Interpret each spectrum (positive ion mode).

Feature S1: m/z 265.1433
m/z 65.0024, Int. 186 C4HO+
m/z 111.0658, Int. 258
m/z 137.0123, Int. 209
m/z 163.0748, Int. 197 C10H11O2+ loss of C5H10O2
m/z 163.1112, Int. 176 C11H15O+ loss of C4H6O3
m/z 191.1060, Int. 423 C12H15O2+ loss of C3H6O2
m/z 201.0900, Int. 260 C13H13O2+ loss of C2H8O2
m/z 205.0854, Int. 294 C12H13O3+ loss of C3H8O
m/z 209.1167, Int. 679 C12H17O3+ loss of C3H4O
m/z 219.0993, Int. 350
m/z 219.1363, Int. 180 C14H19O2+ loss of CH2O2
m/z 223.0958, Int. 190 C12H15O4+ loss of C3H6
m/z 233.0811, Int. 253
m/z 247.0603, Int. 210
m/z 247.0955, Int. 290
m/z 247.1322, Int. 385 C15H19O3+ loss of H2O
m/z 247.1682, Int. 207
m/z 265.1424, Int. 1000 C15H21O4+ precursor
Ion formula C15H21O4+; adduct and structure open. It comes off at 0.2 min.

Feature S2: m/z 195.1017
m/z 107.0851, Int. 69 C8H11+ loss of C3H4O3
m/z 111.0434, Int. 59 C6H7O2+ loss of C5H8O
m/z 121.0645, Int. 61 C8H9O+ loss of C3H6O2
m/z 125.0953, Int. 38 C8H13O+ loss of C3H2O2
m/z 127.1187, Int. 34
m/z 135.0436, Int. 67 C8H7O2+ loss of C3H8O
m/z 135.0798, Int. 102 C9H11O+ loss of C2H4O2
m/z 149.0591, Int. 101 C9H9O2+ loss of C2H6O
m/z 149.0953, Int. 207 C10H13O+ loss of CH2O2
m/z 151.1110, Int. 40 C10H15O+ loss of CO2
m/z 153.0533, Int. 77 C8H9O3+ loss of C3H6
m/z 153.0903, Int. 66 C9H13O2+ loss of C2H2O
m/z 167.0332, Int. 61
m/z 167.0696, Int. 109 C9H11O3+ loss of C2H4
m/z 167.1060, Int. 53 C10H15O2+ loss of CO
m/z 177.0538, Int. 108
m/z 177.0905, Int. 242 C11H13O2+ loss of H2O
m/z 195.1009, Int. 1000 C11H15O3+ precursor
C11H15O3+; most likely C11H14O3 as [M+H]+. No structure assigned. It comes off at 0.5 min.

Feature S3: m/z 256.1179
m/z 103.0384, Int. 90 C4H7O3+ loss of C8H11NO2
m/z 121.0644, Int. 34
m/z 136.0751, Int. 1000 C8H10NO+ loss of C4H8O4
m/z 238.1050, Int. 37
m/z 256.1158, Int. 103 C12H18NO5+ precursor
C12H18NO5+; most likely C12H17NO5 as [M+H]+. No structure assigned. It comes off at 0.9 min.
Ranked candidates for C12H17NO5 [M+H]+: NC(Cc1ccc(O)cc1)C(=O)OCC(O)CO (0.26); 1,2-dihydroxypropyl 2-amino-3-(3-hydroxyphenyl)propanoate, CC(O)C(O)OC(=O)C(N)Cc1cccc(O)c1 (0.04); NC(Cc1ccc(O)cc1)C(=O)OC(CO)CO (in silico) (0.04); none of these (0.66)

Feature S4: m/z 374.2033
m/z 72.0801, Int. 107 C4H10N+
m/z 84.0438, Int. 136 C4H6NO+
m/z 118.0856, Int. 171 C5H12NO2+
m/z 129.0653, Int. 426 C5H9N2O2+
m/z 146.0918, Int. 194 C5H12N3O2+
m/z 195.0759, Int. 157 C9H11N2O3+ loss of C6H17N3O3
m/z 211.1187, Int. 329 C9H15N4O2+ loss of C6H13NO4
m/z 212.1022, Int. 395 C9H14N3O3+ loss of C6H14N2O3
m/z 228.1333, Int. 109 C10H18N3O3+ loss of C5H10N2O3
m/z 229.1172, Int. 456 C10H17N2O4+ loss of C5H11N3O2
m/z 239.1130, Int. 466 C10H15N4O3+ loss of C5H13NO3
m/z 240.0971, Int. 1000 C10H14N3O4+ loss of C5H14N2O2
m/z 257.1235, Int. 234 C10H17N4O4+ loss of C5H11NO2
m/z 294.1449, Int. 132
m/z 339.1654, Int. 284 C15H23N4O5+ loss of H2O + NH3
m/z 340.1490, Int. 177
m/z 356.1322, Int. 111
m/z 356.1921, Int. 807 C15H26N5O5+ loss of H2O
C15H28N5O6+; most likely C15H27N5O6 as [M+H]+. No structure assigned. It comes off at 1.0 min.
Ranked candidates for C15H27N5O6 [M+H]+: Gln-Gln-Val, CC(C)C(NC(=O)C(CCC(N)=O)NC(=O)C(N)CCC(N)=O)C(=O)O (0.45); none of these (0.55)

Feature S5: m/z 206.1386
m/z 86.0959, Int. 1000 C5H12N+ loss of C4H8O4
m/z 99.0435, Int. 67 C5H7O2+ loss of C4H13NO2
m/z 103.0384, Int. 69 C4H7O3+ loss of C5H13NO
m/z 118.0858, Int. 45 C5H12NO2+ loss of C4H8O2
m/z 132.1014, Int. 45 C6H14NO2+ loss of C3H6O2
m/z 188.1277, Int. 44 C9H18NO3+ loss of H2O
m/z 206.1350, Int. 381
Ion formula C9H20NO4+; adduct and structure open. Likely class: Carboxylic acids and derivatives. It comes off at 1.0 min.

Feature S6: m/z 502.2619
m/z 84.0438, Int. 217 C4H6NO+
m/z 101.0704, Int. 522 C4H9N2O+
m/z 129.0653, Int. 271 C5H9N2O2+
m/z 146.0918, Int. 289 C5H12N3O2+
m/z 211.1186, Int. 321 C9H15N4O2+
m/z 212.1022, Int. 241 C9H14N3O3+
m/z 228.1333, Int. 551 C10H18N3O3+
m/z 229.1169, Int. 517 C10H17N2O4+
m/z 239.1131, Int. 938 C10H15N4O3+
m/z 240.0970, Int. 1000
m/z 246.1439, Int. 213 C10H20N3O4+
m/z 257.1236, Int. 433 C10H17N4O4+
m/z 351.1286, Int. 239
m/z 367.1707, Int. 233 C15H23N6O5+ loss of C5H13NO3
m/z 368.1551, Int. 367 C15H22N5O6+ loss of C5H14N2O2
m/z 385.1818, Int. 173 C15H25N6O6+ loss of C5H11NO2
m/z 405.1756, Int. 229 C19H25N4O6+ loss of CH11N3O2
m/z 484.2494, Int. 350 C20H34N7O7+ loss of H2O
C20H36N7O8+; most likely C20H35N7O8 as [M+H]+. No structure assigned. Likely class: Polypeptides. It comes off at 1.0 min.
Ranked candidates for C20H35N7O8 [M+H]+: CC(C)C(NC(=O)C(CCC(N)=O)NC(=O)C(CCC(N)=O)NC(=O)C(N)CCC(N)=O)C(=O)O (in silico) (0.17); none of these (0.83)

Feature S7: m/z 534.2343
m/z 84.0438, Int. 275 C4H6NO+
m/z 101.0705, Int. 542 C4H9N2O+
m/z 129.0657, Int. 332 C5H9N2O2+
m/z 146.0923, Int. 309 C5H12N3O2+
m/z 150.0571, Int. 171 C5H12NO2S+
m/z 211.1190, Int. 349
m/z 212.1028, Int. 286
m/z 239.1132, Int. 1000 C10H15N4O3+
m/z 240.0972, Int. 981
m/z 257.1235, Int. 388 C10H17N4O4+
m/z 260.1056, Int. 718
m/z 261.0898, Int. 588
m/z 278.1160, Int. 185
m/z 351.1280, Int. 285
m/z 367.1726, Int. 272
m/z 368.1563, Int. 260
m/z 389.1433, Int. 246
m/z 516.2278, Int. 306
C20H36N7O8S+; most likely C20H35N7O8S as [M+H]+. No structure assigned. It comes off at 1.1 min.
Ranked candidates for C20H35N7O8S [M+H]+: CSCCC(NC(=O)C(CCC(N)=O)NC(=O)C(CCC(N)=O)NC(=O)C(N)CCC(N)=O)C(=O)O (in silico) (0.19); none of these (0.81)

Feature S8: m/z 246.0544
m/z 95.0597, Int. 37 C5H7N2+ loss of C3H5NO4S
m/z 111.0548, Int. 34 C5H7N2O+ loss of C3H5NO3S
m/z 138.1020, Int. 109 C7H12N3+ loss of CO4S
m/z 152.0815, Int. 15 C7H10N3O+ loss of CH2O3S
m/z 159.0213, Int. 16 C5H7N2O2S+ loss of C3H5NO2
m/z 172.0597, Int. 23 C7H10NO4+ loss of CH2N2S
m/z 200.0481, Int. 334 C7H10N3O2S+ loss of CH2O2
m/z 204.1027, Int. 12
m/z 218.0588, Int. 41 C7H12N3O3S+ loss of CO
m/z 246.0537, Int. 1000 C8H12N3O4S+ precursor
Ion C8H12N3O4S+; neutral C8H11N3O4S, RDBE 5; structure open. It comes off at 1.2 min.

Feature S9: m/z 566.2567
m/z 84.0439, Int. 220 C4H6NO+
m/z 101.0704, Int. 522 C4H9N2O+
m/z 128.0811, Int. 148 C5H10N3O+
m/z 129.0651, Int. 324 C5H9N2O2+
m/z 146.0920, Int. 258 C5H12N3O2+
m/z 211.1181, Int. 386 C9H15N4O2+
m/z 212.1028, Int. 261 C9H14N3O3+
m/z 239.1132, Int. 919 C10H15N4O3+
m/z 240.0970, Int. 1000 C10H14N3O4+
m/z 247.1071, Int. 236 C13H15N2O3+
m/z 257.1237, Int. 410 C10H17N4O4+
m/z 292.1280, Int. 576 C14H18N3O4+
m/z 293.1120, Int. 645 C14H17N2O5+
m/z 351.1280, Int. 210 C15H19N4O6+
m/z 367.1714, Int. 211 C15H23N6O5+ loss of C9H13NO4
m/z 368.1552, Int. 224 C15H22N5O6+ loss of C9H14N2O3
m/z 469.1685, Int. 150 C23H25N4O7+ loss of CH11N3O2
m/z 548.2438, Int. 182 C24H34N7O8+ loss of H2O
C24H36N7O9+; most likely C24H35N7O9 as [M+H]+. No structure assigned. Likely class: Polypeptides. It comes off at 1.4 min.
Ranked candidates for C24H35N7O9 [M+H]+: NC(=O)CCC(N)C(=O)NC(CCC(N)=O)C(=O)NC(CCC(N)=O)C(=O)NC(Cc1ccc(O)cc1)C(=O)O (in silico) (0.21); none of these (0.79)

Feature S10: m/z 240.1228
m/z 103.0384, Int. 88 C4H7O3+ loss of C8H11NO
m/z 120.0802, Int. 1000 C8H10N+ loss of C4H8O4
m/z 166.0853, Int. 32
m/z 222.1114, Int. 55 C12H16NO3+ loss of H2O
Ion formula C12H18NO4+; adduct and structure open. It comes off at 1.7 min.

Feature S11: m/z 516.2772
m/z 84.0438, Int. 202 C4H6NO+
m/z 101.0703, Int. 467 C4H9N2O+
m/z 129.0652, Int. 245 C5H9N2O2+
m/z 146.0918, Int. 245 C5H12N3O2+
m/z 197.1277, Int. 178 C10H17N2O2+
m/z 211.1184, Int. 279 C9H15N4O2+
m/z 212.1023, Int. 192 C9H14N3O3+
m/z 239.1130, Int. 894 C10H15N4O3+
m/z 240.0971, Int. 1000
m/z 242.1491, Int. 594 C11H20N3O3+
m/z 243.1329, Int. 484 C11H19N2O4+
m/z 257.1237, Int. 415 C10H17N4O4+
m/z 351.1292, Int. 253 C17H21NO7+•
m/z 367.1708, Int. 276 C15H23N6O5+ loss of C6H15NO3
m/z 368.1556, Int. 317
m/z 385.1818, Int. 187 C15H25N6O6+ loss of C6H13NO2
m/z 419.1909, Int. 164 C20H27N4O6+ loss of CH11N3O2
m/z 498.2642, Int. 327 C21H36N7O7+ loss of H2O
C21H38N7O8+; most likely C21H37N7O8 as [M+H]+. No structure assigned. Likely class: Polypeptides. It comes off at 1.9 min.
Ranked candidates for C21H37N7O8 [M+H]+: CC(C)CC(NC(=O)C(CCC(N)=O)NC(=O)C(CCC(N)=O)NC(=O)C(N)CCC(N)=O)C(=O)O (in silico) (0.07); CCC(C)C(NC(=O)C(CCC(N)=O)NC(=O)C(CCC(N)=O)NC(=O)C(N)CCC(N)=O)C(=O)O (in silico) (0.05); none of these (0.88)

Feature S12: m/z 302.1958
m/z 102.0907, Int. 495 C5H12NO+
m/z 123.1163, Int. 155 C9H15+ loss of C6H13NO5
m/z 128.1064, Int. 23 C7H14NO+ loss of C8H14O4
m/z 184.1689, Int. 18
m/z 302.1953, Int. 1000 C15H28NO5+ precursor
C15H28NO5+; most likely C15H27NO5 as [M+H]+. No structure assigned. It comes off at 2.0 min.
Ranked candidates for C15H27NO5 [M+H]+: CC1(C)CC(OC(=O)CCC(=O)O)CC(C)(C)N1CCO (0.62); CC1(C)CC(O)CC(C)(C)N1CCOC(=O)CCC(=O)O (0.05); CCON1C(C)(C)CC(OC(=O)CCC(=O)O)CC1(C)C (0.04); CC(O)N1C(C)(C)CC(OC(=O)CCC(=O)O)CC1(C)C (0.03); none of these (0.26)

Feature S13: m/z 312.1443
m/z 74.0232, Int. 69 C2H4NO2+
m/z 165.0901, Int. 29 C10H13O2+ loss of C5H9NO4
m/z 172.0601, Int. 35 C7H10NO4+ loss of C8H12O2
m/z 175.0957, Int. 36 C8H15O4+ loss of C7H7NO2
m/z 175.1106, Int. 77 C12H15O+ loss of C3H7NO5
m/z 193.1211, Int. 59 C12H17O2+ loss of C3H5NO4
m/z 202.1217, Int. 24 C13H16NO+ loss of C2H6O5
m/z 203.1058, Int. 178 C13H15O2+ loss of C2H7NO4
m/z 221.1163, Int. 48 C13H17O3+ loss of C2H5NO3
m/z 230.1164, Int. 33 C14H16NO2+ loss of CH6O4
m/z 248.0908, Int. 38 C13H14NO4+ loss of C2H8O2
m/z 248.1269, Int. 69 C14H18NO3+ loss of CH2O2 + H2O
m/z 266.1000, Int. 59 C13H16NO5+ loss of C2H6O
m/z 266.1380, Int. 161 C14H20NO4+ loss of CH2O2
m/z 276.1216, Int. 29 C15H18NO4+ loss of 2 H2O
m/z 294.0958, Int. 101
m/z 294.1323, Int. 226 C15H20NO5+ loss of H2O
m/z 312.1427, Int. 1000 C15H22NO6+ precursor
C15H22NO6+; most likely C15H21NO6 as [M+H]+. No structure assigned. It comes off at 2.0 min.
Ranked candidates for C15H21NO6 [M+H]+: Domoic acid, CC(=CC=CC(C)C(=O)O)C1CNC(C(=O)O)C1CC(=O)O (0.28); none of these (0.72)

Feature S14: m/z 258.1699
m/z 58.0647, Int. 63 C3H8N+
m/z 81.0693, Int. 6 C6H9+ loss of C7H15NO4
m/z 84.0802, Int. 11 C5H10N+ loss of C8H14O4
m/z 123.1162, Int. 102 C9H15+ loss of C4H9NO4
m/z 140.1426, Int. 25 C9H18N+ loss of C4H6O4
m/z 212.0909, Int. 12
m/z 230.0795, Int. 13
m/z 230.1170, Int. 7
m/z 240.0650, Int. 8
m/z 240.0854, Int. 16
m/z 240.1217, Int. 7
m/z 240.1582, Int. 10 C13H22NO3+ loss of H2O
m/z 258.1686, Int. 1000 C13H24NO4+ precursor
C13H24NO4+; most likely C13H23NO4 as [M+H]+. No structure assigned. It comes off at 2.1 min.
Ranked candidates for C13H23NO4 [M+H]+: 4-oxo-4-(2,2,6,6-tetramethylpiperidin-4-yl)oxybutanoic acid, CC1(C)CC(OC(=O)CCC(=O)O)CC(C)(C)N1 (0.39); COC(=O)CC(=O)OC1CC(C)(C)NC(C)(C)C1 (0.07); none of these (0.54)

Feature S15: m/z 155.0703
m/z 81.0692, Int. 44 C6H9+ loss of C2H2O3
m/z 85.0641, Int. 41 C5H9O+ loss of C3H2O2
m/z 95.0485, Int. 107 C6H7O+ loss of C2H4O2
m/z 109.0641, Int. 133 C7H9O+ loss of CH2O2
m/z 127.0746, Int. 878 C7H11O2+ loss of CO
m/z 137.0590, Int. 50 C8H9O2+ loss of H2O
m/z 155.0694, Int. 1000 C8H11O3+ precursor
Ion formula C8H11O3+; adduct and structure open. It comes off at 2.1 min.

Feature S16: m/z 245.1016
m/z 97.0641, Int. 229 C6H9O+ loss of C5H8O5
m/z 111.0434, Int. 526 C6H7O2+ loss of C5H10O4
m/z 125.0590, Int. 906 C7H9O2+ loss of C4H8O4
m/z 129.0540, Int. 402 C6H9O3+ loss of C5H8O3
m/z 142.0314, Int. 223
m/z 143.0695, Int. 226 C7H11O3+ loss of C4H6O3
m/z 153.0538, Int. 1000 C8H9O3+ loss of C3H8O3
m/z 170.0259, Int. 68
m/z 171.0644, Int. 438 C8H11O4+ loss of C3H6O2
m/z 199.1098, Int. 37
m/z 217.0853, Int. 31
m/z 227.0908, Int. 92 C11H15O5+ loss of H2O
m/z 245.1016, Int. 852 C11H17O6+ precursor
Ion formula C11H17O6+; adduct and structure open. It comes off at 2.2 min.

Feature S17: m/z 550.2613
m/z 84.0439, Int. 249 C4H6NO+
m/z 101.0704, Int. 487 C4H9N2O+
m/z 128.0814, Int. 150 C5H10N3O+
m/z 129.0653, Int. 305 C5H9N2O2+
m/z 146.0918, Int. 250 C5H12N3O2+
m/z 166.0856, Int. 197 C9H12NO2+
m/z 211.1183, Int. 328 C9H15N4O2+
m/z 212.1023, Int. 222 C9H14N3O3+
m/z 231.1117, Int. 211 C13H15N2O2+
m/z 239.1130, Int. 926 C10H15N4O3+
m/z 240.0970, Int. 1000 C10H14N3O4+
m/z 257.1234, Int. 381 C10H17N4O4+
m/z 276.1331, Int. 607 C14H18N3O3+
m/z 277.1172, Int. 558 C14H17N2O4+
m/z 351.1285, Int. 183 C15H19N4O6+ loss of C9H17N3O2
m/z 367.1706, Int. 233 C15H23N6O5+ loss of C9H13NO3
m/z 368.1553, Int. 217 C15H22N5O6+ loss of C9H14N2O2
m/z 532.2522, Int. 160
C24H36N7O8+; most likely C24H35N7O8 as [M+H]+. No structure assigned. It comes off at 2.3 min.
Ranked candidates for C24H35N7O8 [M+H]+: NC(=O)CCC(N)C(=O)NC(CCC(N)=O)C(=O)NC(CCC(N)=O)C(=O)NC(Cc1ccccc1)C(=O)O (in silico) (0.17); CC(NC(=O)CN)C(=O)NC(CCC(N)=O)C(=O)NC(CCC(N)=O)C(=O)NC(Cc1ccccc1)C(=O)O (in silico) (0.03); none of these (0.80)

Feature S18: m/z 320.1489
m/z 168.1013, Int. 17 C9H14NO2+ loss of C8H8O3
m/z 202.1226, Int. 7
m/z 202.1585, Int. 6
m/z 221.0915, Int. 10
m/z 230.1177, Int. 10
m/z 230.1529, Int. 199 C15H20NO+ loss of C2H2O4
m/z 246.1120, Int. 6
m/z 248.1273, Int. 9 C14H18NO3+ loss of C3H4O2
m/z 258.1477, Int. 131 C16H20NO2+ loss of CH2O3
m/z 274.1050, Int. 19 C15H16NO4+ loss of C2H6O
m/z 274.1418, Int. 8
m/z 276.1581, Int. 111 C16H22NO3+ loss of CO2
m/z 292.1145, Int. 9
m/z 302.1088, Int. 36
m/z 302.1401, Int. 22
m/z 303.0970, Int. 8
m/z 303.1327, Int. 9
m/z 320.1482, Int. 1000 C17H22NO5+ precursor
Ion formula C17H22NO5+; adduct and structure open. It comes off at 2.5 min.

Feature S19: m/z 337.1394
m/z 70.0646, Int. 59 C4H8N+
m/z 120.0800, Int. 15 C8H10N+
m/z 217.1337, Int. 15
m/z 220.0954, Int. 12 C12H14NO3+ loss of C4H7NO3
m/z 240.1216, Int. 32 C12H18NO4+ loss of C4H3NO2
m/z 275.1382, Int. 18 C15H19N2O3+ loss of CH2O3
m/z 277.1179, Int. 20
m/z 291.0959, Int. 15 C14H15N2O5+ loss of C2H6O
m/z 291.1328, Int. 34 C15H19N2O4+ loss of CH2O2
m/z 292.1157, Int. 15 C15H18NO5+ loss of CH3NO
m/z 293.1483, Int. 17 C15H21N2O4+ loss of CO2
m/z 301.1173, Int. 17 C16H17N2O4+ loss of 2 H2O
m/z 305.1122, Int. 49 C15H17N2O5+ loss of CH4O
m/z 319.0915, Int. 35
m/z 319.1282, Int. 143 C16H19N2O5+ loss of H2O
m/z 319.1644, Int. 32
m/z 320.1101, Int. 28
m/z 337.1388, Int. 1000 C16H21N2O6+ precursor
Tentative composition C16H21N2O6+. It comes off at 2.5 min.

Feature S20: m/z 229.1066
m/z 81.0693, Int. 43 C6H9+ loss of C5H8O5
m/z 109.0642, Int. 173 C7H9O+ loss of C4H8O4
m/z 111.0435, Int. 41 C6H7O2+ loss of C5H10O3
m/z 127.0747, Int. 121 C7H11O2+ loss of C4H6O3
m/z 137.0591, Int. 1000 C8H9O2+ loss of C3H8O3
m/z 155.0696, Int. 285 C8H11O3+ loss of C3H6O2
m/z 173.0802, Int. 427 C8H13O4+ loss of C3H4O
m/z 229.1065, Int. 403 C11H17O5+ precursor
Ion C11H17O5+; neutral C11H16O5, RDBE 4; structure open. It comes off at 2.6 min.

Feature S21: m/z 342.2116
m/z 89.0593, Int. 550 C4H9O2+
m/z 103.0385, Int. 1000 C4H7O3+
m/z 131.0698, Int. 406 C6H11O3+
m/z 133.0853, Int. 659 C6H13O3+
m/z 163.0957, Int. 210 C7H15O4+ loss of C7H17NO4
m/z 175.0961, Int. 273 C8H15O4+ loss of C6H17NO4
m/z 177.1116, Int. 376 C8H17O4+ loss of C6H15NO4
m/z 251.1476, Int. 236 C11H23O6+ loss of C3H9NO2
m/z 269.1587, Int. 263 C11H25O7+ loss of C3H7NO
m/z 278.1007, Int. 295
m/z 296.1118, Int. 283
m/z 297.1537, Int. 571 C12H25O8+ loss of C2H7N
m/z 306.0980, Int. 278
m/z 306.1304, Int. 243
m/z 314.1058, Int. 398
m/z 324.1078, Int. 704
m/z 324.1439, Int. 386
m/z 324.1802, Int. 247
C14H32NO8+; most likely C14H28O8 as [M+NH4]+. No structure assigned. It comes off at 2.6 min.

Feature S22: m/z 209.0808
m/z 107.0485, Int. 14 C7H7O+ loss of C4H6O3
m/z 111.0434, Int. 9
m/z 121.0643, Int. 86 C8H9O+ loss of C3H4O3
m/z 135.0799, Int. 156 C9H11O+ loss of C2H2O3
m/z 149.0592, Int. 304 C9H9O2+ loss of C2H4O2
m/z 163.0748, Int. 187 C10H11O2+ loss of CH2O2
m/z 167.0697, Int. 246 C9H11O3+ loss of C2H2O
m/z 181.0853, Int. 93 C10H13O3+ loss of CO
m/z 191.0693, Int. 39 C11H11O3+ loss of H2O
m/z 209.0799, Int. 1000 C11H13O4+ precursor
Ion formula C11H13O4+; adduct and structure open. It comes off at 2.8 min.

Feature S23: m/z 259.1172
m/z 93.0693, Int. 102 C7H9+ loss of C5H10O6
m/z 111.0799, Int. 77 C7H11O+ loss of C5H8O5
m/z 121.0642, Int. 164 C8H9O+ loss of C4H10O5
m/z 139.0748, Int. 1000 C8H11O2+ loss of C4H8O4
m/z 157.0854, Int. 71 C8H13O3+ loss of C4H6O3
m/z 167.0697, Int. 475 C9H11O3+ loss of C3H8O3
m/z 185.0801, Int. 54 C9H13O4+ loss of C3H6O2
m/z 213.0894, Int. 31
m/z 241.1054, Int. 38
C12H19O6+; most likely C12H18O6 as [M+H]+. No structure assigned. It comes off at 2.8 min.

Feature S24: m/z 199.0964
m/z 91.0537, Int. 44 C7H7+ loss of C3H8O4
m/z 93.0694, Int. 162 C7H9+ loss of C3H6O4
m/z 107.0850, Int. 28 C8H11+ loss of C2H4O4
m/z 117.0694, Int. 79 C9H9+ loss of CH6O4
m/z 119.0852, Int. 26 C9H11+ loss of CH4O4
m/z 121.0643, Int. 48 C8H9O+ loss of C2H6O3
m/z 135.0800, Int. 503 C9H11O+ loss of CH2O2 + H2O
m/z 145.0642, Int. 29 C10H9O+ loss of 3 H2O
m/z 153.0905, Int. 287 C9H13O2+ loss of CH2O2
m/z 163.0749, Int. 631 C10H11O2+ loss of 2 H2O
m/z 171.0799, Int. 22
m/z 181.0854, Int. 249 C10H13O3+ loss of H2O
m/z 187.0536, Int. 41
m/z 193.0644, Int. 61
m/z 199.0966, Int. 1000 C10H15O4+ precursor
C10H15O4+; most likely C10H14O4 as [M+H]+. No structure assigned. It comes off at 3.0 min.

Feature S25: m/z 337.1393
m/z 120.0801, Int. 50 C8H10N+
m/z 190.1066, Int. 242 C8H16NO4+ loss of C8H5NO2
m/z 273.1205, Int. 70
m/z 274.1060, Int. 61 C15H16NO4+ loss of CH5NO2
m/z 275.1388, Int. 38
m/z 277.1165, Int. 71 C14H17N2O4+ loss of C2H4O2
m/z 291.1324, Int. 135 C15H19N2O4+ loss of CH2O2
m/z 292.1155, Int. 56 C15H18NO5+ loss of CH3NO
m/z 301.1179, Int. 122
m/z 302.1009, Int. 62 C16H16NO5+ loss of H2O + NH3
m/z 305.1126, Int. 83 C15H17N2O5+ loss of CH4O
m/z 305.1489, Int. 46
m/z 309.1456, Int. 43
m/z 319.0912, Int. 87
m/z 319.1281, Int. 463 C16H19N2O5+ loss of H2O
m/z 319.1649, Int. 93
m/z 320.1116, Int. 172 C16H18NO6+ loss of NH3
m/z 337.1375, Int. 1000 C16H21N2O6+ precursor
Tentative composition C16H21N2O6+. It comes off at 3.1 min.

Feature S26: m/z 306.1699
m/z 96.0803, Int. 29 C6H10N+
m/z 205.0853, Int. 11 C12H13O3+ loss of C5H11NO
m/z 228.1377, Int. 13 C15H18NO+ loss of C2H6O3
m/z 232.0964, Int. 6 C13H14NO3+ loss of C4H10O
m/z 256.1324, Int. 38 C16H18NO2+ loss of CH6O2
m/z 260.0903, Int. 9
m/z 260.1266, Int. 7 C15H18NO3+ loss of C2H6O
m/z 260.1637, Int. 20 C16H22NO2+ loss of CH2O2
m/z 262.1794, Int. 8 C16H24NO2+ loss of CO2
m/z 274.0345, Int. 6
m/z 274.1431, Int. 122 C16H20NO3+ loss of CH4O
m/z 278.1000, Int. 5
m/z 288.0854, Int. 7
m/z 288.1234, Int. 13
m/z 288.1587, Int. 134 C17H22NO3+ loss of H2O
m/z 306.1693, Int. 1000 C17H24NO4+ precursor
C17H24NO4+; most likely C17H23NO4 as [M+H]+. No structure assigned. It comes off at 3.2 min.
Ranked candidates for C17H23NO4 [M+H]+: COC1CC=C2CCN3CCCC4(O)COC(=O)C=C4C23C1 (0.21); COC1CC=C2CCN3CCCC4(CO)OC(=O)C=C4C23C1 (0.06); CCC1=CC2CC3(OC(=O)C=C13)C1CCC(C(OC)OC)N21 (0.04); COC(=O)CCC1CC2=CC(=O)OC23CC1N1CCCCC13 (in silico) (0.03); none of these (0.66)

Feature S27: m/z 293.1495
m/z 163.0855, Int. 19 C9H11N2O+ loss of C6H10O3
m/z 205.0838, Int. 17
m/z 206.0802, Int. 25 C11H12NO3+ loss of C4H9NO
m/z 206.1029, Int. 58
m/z 220.0954, Int. 28 C12H14NO3+ loss of C3H7NO
m/z 220.1193, Int. 21 C12H16N2O2+•
m/z 240.1250, Int. 24 C15H16N2O+•
m/z 247.1060, Int. 34 C13H15N2O3+ loss of C2H6O
m/z 247.1448, Int. 42
m/z 248.1272, Int. 193 C14H18NO3+ loss of CH3NO
m/z 255.1481, Int. 45
m/z 261.1227, Int. 100 C14H17N2O3+ loss of CH4O
m/z 265.1216, Int. 26
m/z 265.1544, Int. 17
m/z 275.1016, Int. 74
m/z 275.1385, Int. 116 C15H19N2O3+ loss of H2O
m/z 276.1213, Int. 52 C15H18NO4+ loss of NH3
m/z 293.1483, Int. 1000 C15H21N2O4+ precursor
C15H21N2O4+; most likely C15H20N2O4 as [M+H]+. No structure assigned. It comes off at 3.2 min.
Ranked candidates for C15H20N2O4 [M+H]+: Bripiodionen, CC(C)C1OC(=C2C(=O)C(CC(N)=O)N=C2O)C=CC1C (0.12); Epiderstatin, CC1CC(C)C(O)=NC1=CC(=O)CC1CC(=O)N=C(O)C1 (0.09); none of these (0.79)

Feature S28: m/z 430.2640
m/z 87.0435, Int. 215 C4H7O2+
m/z 89.0592, Int. 530 C4H9O2+
m/z 103.0384, Int. 1000 C4H7O3+
m/z 103.0744, Int. 41 C5H11O2+
m/z 107.0698, Int. 79 C4H11O3+
m/z 131.0697, Int. 195 C6H11O3+
m/z 133.0853, Int. 811 C6H13O3+
m/z 147.0646, Int. 228 C6H11O4+
m/z 163.0955, Int. 102 C7H15O4+
m/z 175.0965, Int. 101 C8H15O4+
m/z 177.1115, Int. 243 C8H17O4+
m/z 191.0908, Int. 60 C8H15O5+
m/z 207.1217, Int. 85 C9H19O5+
m/z 235.1167, Int. 79 C10H19O6+ loss of C8H21NO4
m/z 385.2077, Int. 94
m/z 412.1428, Int. 69
m/z 413.0819, Int. 42
m/z 413.1736, Int. 49
C18H40NO10+; most likely C18H36O10 as [M+NH4]+. No structure assigned. It comes off at 3.3 min.
Ranked candidates for C18H36O10 [M+NH4]+: CCOC(=O)COCCOCCOCCOCCOCCOCCOCCO (0.35); COC(=O)CCOCCOCCOCCOCCOCCOCCOCCO (0.13); none of these (0.52)

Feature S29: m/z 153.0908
m/z 79.0536, Int. 21
m/z 83.0850, Int. 25 C6H11+ loss of C3H2O2
m/z 93.0693, Int. 202 C7H9+ loss of C2H4O2
m/z 95.0486, Int. 77 C6H7O+ loss of C3H6O
m/z 107.0485, Int. 197 C7H7O+ loss of C2H6O
m/z 107.0849, Int. 194 C8H11+ loss of CH2O2
m/z 111.0435, Int. 27 C6H7O2+ loss of C3H6
m/z 111.0799, Int. 119 C7H11O+ loss of C2H2O
m/z 125.0591, Int. 120 C7H9O2+ loss of C2H4
m/z 125.0956, Int. 18
m/z 135.0435, Int. 33
m/z 135.0798, Int. 612 C9H11O+ loss of H2O
m/z 143.0698, Int. 59
m/z 153.0902, Int. 1000 C9H13O2+ precursor
Ion formula C9H13O2+; adduct and structure open. It comes off at 3.4 min.

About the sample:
Source given for the study: environmental samples
MS platform: LTQ Orbitrap Elite
Preparation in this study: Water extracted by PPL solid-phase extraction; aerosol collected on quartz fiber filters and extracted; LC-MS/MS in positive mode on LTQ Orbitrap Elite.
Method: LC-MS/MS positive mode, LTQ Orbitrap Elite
Extract: PPL solid-phase extraction
Latitude and longitude as deposited: 32.58 N, 117.13 W
Setting: surf zone
Material: seawater or river water
Site: Imperial Beach
Data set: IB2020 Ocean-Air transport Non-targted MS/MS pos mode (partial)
